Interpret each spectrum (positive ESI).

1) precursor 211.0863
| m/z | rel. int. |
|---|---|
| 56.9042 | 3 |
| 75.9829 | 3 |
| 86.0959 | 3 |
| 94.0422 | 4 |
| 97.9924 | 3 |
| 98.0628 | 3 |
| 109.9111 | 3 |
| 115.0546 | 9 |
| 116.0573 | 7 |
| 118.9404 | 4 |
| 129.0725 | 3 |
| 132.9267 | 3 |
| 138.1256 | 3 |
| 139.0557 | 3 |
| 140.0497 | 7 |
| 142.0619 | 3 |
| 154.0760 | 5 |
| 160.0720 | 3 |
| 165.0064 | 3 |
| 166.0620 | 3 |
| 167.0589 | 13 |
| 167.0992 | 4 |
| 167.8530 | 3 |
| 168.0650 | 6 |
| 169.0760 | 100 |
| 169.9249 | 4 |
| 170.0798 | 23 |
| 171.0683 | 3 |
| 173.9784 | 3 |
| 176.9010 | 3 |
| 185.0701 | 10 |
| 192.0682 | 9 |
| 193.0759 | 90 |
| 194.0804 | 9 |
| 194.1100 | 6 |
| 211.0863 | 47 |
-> C13H10N2O, seen as [M+H]+; assigned to 1-acetyl beta carboline, CC(=O)c1nccc2c1[nH]c1ccccc12. Class: Harmala alkaloids. Elutes at 5.9 min.
Structure candidates for C13H10N2O [M+H]+, most likely first: 1-acetyl beta carboline, CC(=O)c1nccc2c1[nH]c1ccccc12, p=0.92; not listed, p=0.08

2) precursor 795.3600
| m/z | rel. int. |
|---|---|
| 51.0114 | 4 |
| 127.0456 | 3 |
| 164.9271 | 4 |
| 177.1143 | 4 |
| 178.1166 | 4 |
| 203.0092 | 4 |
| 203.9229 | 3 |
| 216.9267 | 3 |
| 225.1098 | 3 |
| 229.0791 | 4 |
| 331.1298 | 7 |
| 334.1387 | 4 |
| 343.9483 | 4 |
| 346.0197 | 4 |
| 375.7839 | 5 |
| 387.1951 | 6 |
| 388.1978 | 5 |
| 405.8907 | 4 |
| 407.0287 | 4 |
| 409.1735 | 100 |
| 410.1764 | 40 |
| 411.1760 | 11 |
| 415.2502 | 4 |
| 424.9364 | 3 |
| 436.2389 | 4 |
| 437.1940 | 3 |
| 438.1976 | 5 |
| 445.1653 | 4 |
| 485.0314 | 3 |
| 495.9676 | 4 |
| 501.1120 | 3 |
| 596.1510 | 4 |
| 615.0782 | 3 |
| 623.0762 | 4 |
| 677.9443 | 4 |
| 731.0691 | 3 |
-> Unassigned. Elutes at 7.0 min.

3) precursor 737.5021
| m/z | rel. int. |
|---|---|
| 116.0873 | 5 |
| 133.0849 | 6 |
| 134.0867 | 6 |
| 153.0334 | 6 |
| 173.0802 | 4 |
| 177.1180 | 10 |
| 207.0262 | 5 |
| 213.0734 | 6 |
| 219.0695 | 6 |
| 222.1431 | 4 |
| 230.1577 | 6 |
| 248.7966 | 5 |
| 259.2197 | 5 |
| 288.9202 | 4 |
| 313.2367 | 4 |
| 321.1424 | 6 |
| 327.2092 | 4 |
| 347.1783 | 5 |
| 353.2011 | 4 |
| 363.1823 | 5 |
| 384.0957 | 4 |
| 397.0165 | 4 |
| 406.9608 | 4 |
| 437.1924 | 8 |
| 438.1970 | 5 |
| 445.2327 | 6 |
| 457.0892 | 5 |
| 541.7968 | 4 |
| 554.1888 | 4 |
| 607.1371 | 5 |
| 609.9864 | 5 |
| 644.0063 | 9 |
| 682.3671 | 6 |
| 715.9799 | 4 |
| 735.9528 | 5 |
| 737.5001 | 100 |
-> No annotation. Elutes at 7.4 min.

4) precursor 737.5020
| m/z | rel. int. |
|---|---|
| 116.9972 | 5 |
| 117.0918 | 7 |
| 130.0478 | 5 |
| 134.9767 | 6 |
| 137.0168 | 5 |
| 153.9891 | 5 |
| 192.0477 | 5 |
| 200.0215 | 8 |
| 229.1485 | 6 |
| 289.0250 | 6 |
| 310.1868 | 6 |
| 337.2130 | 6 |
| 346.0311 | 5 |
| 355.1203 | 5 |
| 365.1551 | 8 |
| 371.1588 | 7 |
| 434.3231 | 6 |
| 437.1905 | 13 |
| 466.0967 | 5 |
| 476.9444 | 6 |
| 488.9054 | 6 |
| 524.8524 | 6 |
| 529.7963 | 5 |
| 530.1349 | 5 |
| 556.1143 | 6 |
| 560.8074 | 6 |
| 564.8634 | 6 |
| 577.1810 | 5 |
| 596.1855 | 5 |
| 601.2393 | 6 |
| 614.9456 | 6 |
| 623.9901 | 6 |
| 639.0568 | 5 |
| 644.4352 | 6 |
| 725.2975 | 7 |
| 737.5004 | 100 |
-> Unknown. Elutes at 7.4 min.

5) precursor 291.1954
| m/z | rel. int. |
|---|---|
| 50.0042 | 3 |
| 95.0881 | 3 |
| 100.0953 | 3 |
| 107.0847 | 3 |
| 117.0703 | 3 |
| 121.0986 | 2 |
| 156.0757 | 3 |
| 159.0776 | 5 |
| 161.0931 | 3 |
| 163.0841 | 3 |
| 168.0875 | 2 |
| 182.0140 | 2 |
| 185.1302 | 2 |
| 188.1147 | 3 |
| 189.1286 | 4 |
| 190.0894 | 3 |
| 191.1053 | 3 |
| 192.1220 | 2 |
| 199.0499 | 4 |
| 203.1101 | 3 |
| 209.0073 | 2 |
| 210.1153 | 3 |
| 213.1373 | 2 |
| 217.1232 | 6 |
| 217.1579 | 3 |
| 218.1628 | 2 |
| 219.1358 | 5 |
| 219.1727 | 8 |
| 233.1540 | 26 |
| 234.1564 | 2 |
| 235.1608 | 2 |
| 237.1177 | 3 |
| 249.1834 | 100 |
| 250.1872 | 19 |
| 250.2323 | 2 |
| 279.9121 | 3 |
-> Composition C18H27O3+; not identified further. Elutes at 7.4 min.
Structure candidates, most likely first: COC(=O)CC(O)c1cc(C(C)(C)C)c(O)c(C(C)(C)C)c1 as [M+H-H2O]+, p=0.08; 1-(3,5-ditert-butyl-4-hydroxyphenyl)butane-1,3-dione, CC(=O)CC(=O)c1cc(C(C)(C)C)c(O)c(C(C)(C)C)c1 as [M+H]+, p=0.05; not listed, p=0.87

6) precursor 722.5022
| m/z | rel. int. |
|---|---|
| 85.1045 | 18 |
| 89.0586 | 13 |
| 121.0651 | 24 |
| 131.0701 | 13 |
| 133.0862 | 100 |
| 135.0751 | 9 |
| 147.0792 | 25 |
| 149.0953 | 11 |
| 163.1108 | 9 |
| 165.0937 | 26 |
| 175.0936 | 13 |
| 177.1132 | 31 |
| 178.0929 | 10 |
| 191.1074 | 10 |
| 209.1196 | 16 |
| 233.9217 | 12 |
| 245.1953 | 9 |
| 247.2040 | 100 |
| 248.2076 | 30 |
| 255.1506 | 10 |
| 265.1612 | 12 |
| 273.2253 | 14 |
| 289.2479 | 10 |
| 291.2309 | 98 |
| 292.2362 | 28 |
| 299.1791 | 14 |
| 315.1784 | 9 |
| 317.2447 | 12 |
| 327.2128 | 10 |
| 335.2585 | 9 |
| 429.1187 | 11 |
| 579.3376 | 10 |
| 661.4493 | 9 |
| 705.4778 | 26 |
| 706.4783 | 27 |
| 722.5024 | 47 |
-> Composition C37H72NO12+; not identified further. Elutes at 7.9 min.

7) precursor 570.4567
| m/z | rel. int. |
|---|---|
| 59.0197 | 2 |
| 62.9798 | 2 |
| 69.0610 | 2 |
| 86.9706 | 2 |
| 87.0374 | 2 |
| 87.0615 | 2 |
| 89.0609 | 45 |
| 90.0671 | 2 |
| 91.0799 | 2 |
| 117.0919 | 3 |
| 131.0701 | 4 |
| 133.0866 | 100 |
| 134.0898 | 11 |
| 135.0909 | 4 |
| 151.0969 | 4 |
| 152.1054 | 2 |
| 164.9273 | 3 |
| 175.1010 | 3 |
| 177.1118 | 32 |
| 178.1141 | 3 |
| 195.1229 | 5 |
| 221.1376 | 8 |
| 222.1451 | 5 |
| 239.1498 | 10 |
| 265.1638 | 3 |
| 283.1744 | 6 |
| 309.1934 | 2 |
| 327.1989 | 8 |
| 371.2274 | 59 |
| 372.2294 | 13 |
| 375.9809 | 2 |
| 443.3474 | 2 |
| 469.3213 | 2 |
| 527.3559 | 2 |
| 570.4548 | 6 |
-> Likely formula C29H60O9 ([M+NH4]+, ion C29H64NO9+). Class: Organooxygen compounds. Elutes at 8.2 min.
Structure candidates for C29H60O9 [M+NH4]+, most likely first: CCCCCCCCCCCC(C)OCCOCCOCCOCCOCCOCCOCCOCCO, p=0.26; CCCCCCCCCCCCCOCCOCCOCCOCCOCCOCCOCCOCCO, p=0.14; CCCCCCCCCCC(CC)OCCOCCOCCOCCOCCOCCOCCOCCO (in silico), p=0.04; CCCCCCC(CCCCCC)OCCOCCOCCOCCOCCOCCOCCOCCO (in silico), p=0.03; not listed, p=0.53

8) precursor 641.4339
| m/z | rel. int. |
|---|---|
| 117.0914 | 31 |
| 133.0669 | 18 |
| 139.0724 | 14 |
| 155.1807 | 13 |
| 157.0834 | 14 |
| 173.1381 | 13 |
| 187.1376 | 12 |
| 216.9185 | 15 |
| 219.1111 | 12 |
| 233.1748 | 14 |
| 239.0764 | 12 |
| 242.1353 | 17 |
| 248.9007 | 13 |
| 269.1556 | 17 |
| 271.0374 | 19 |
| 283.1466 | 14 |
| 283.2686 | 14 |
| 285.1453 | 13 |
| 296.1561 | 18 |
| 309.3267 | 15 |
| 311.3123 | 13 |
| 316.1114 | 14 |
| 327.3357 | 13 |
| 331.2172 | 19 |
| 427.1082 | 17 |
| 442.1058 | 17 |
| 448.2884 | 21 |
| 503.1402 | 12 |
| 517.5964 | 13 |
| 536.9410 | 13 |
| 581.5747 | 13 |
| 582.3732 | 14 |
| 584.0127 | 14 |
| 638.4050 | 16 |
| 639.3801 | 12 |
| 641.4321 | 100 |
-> No confident match or formula. Elutes at 8.7 min.

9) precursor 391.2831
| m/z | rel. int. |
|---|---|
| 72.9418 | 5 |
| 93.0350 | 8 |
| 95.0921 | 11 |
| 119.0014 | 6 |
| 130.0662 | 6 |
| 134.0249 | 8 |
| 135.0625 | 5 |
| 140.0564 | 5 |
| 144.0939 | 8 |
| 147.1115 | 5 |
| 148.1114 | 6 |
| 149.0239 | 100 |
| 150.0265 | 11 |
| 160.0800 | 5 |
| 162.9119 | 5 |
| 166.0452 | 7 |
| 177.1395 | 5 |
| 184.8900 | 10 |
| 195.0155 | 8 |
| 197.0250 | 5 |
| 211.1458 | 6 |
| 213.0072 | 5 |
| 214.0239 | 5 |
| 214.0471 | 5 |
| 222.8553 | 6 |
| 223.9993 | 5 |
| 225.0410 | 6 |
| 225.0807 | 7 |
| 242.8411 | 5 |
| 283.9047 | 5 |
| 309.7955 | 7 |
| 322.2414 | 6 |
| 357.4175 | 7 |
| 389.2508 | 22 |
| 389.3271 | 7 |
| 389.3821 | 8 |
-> Composition C24H39O4+; not identified further. Class: Benzene and substituted derivatives. Elutes at 9.0 min.

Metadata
Source: Staphylococcus aureus
Instrument: maxis
Preparation in this study: Untargeted reversed-phase C18 HRLC-MS/MS on a Bruker maxis instrument.
Medium: RPMI
Study: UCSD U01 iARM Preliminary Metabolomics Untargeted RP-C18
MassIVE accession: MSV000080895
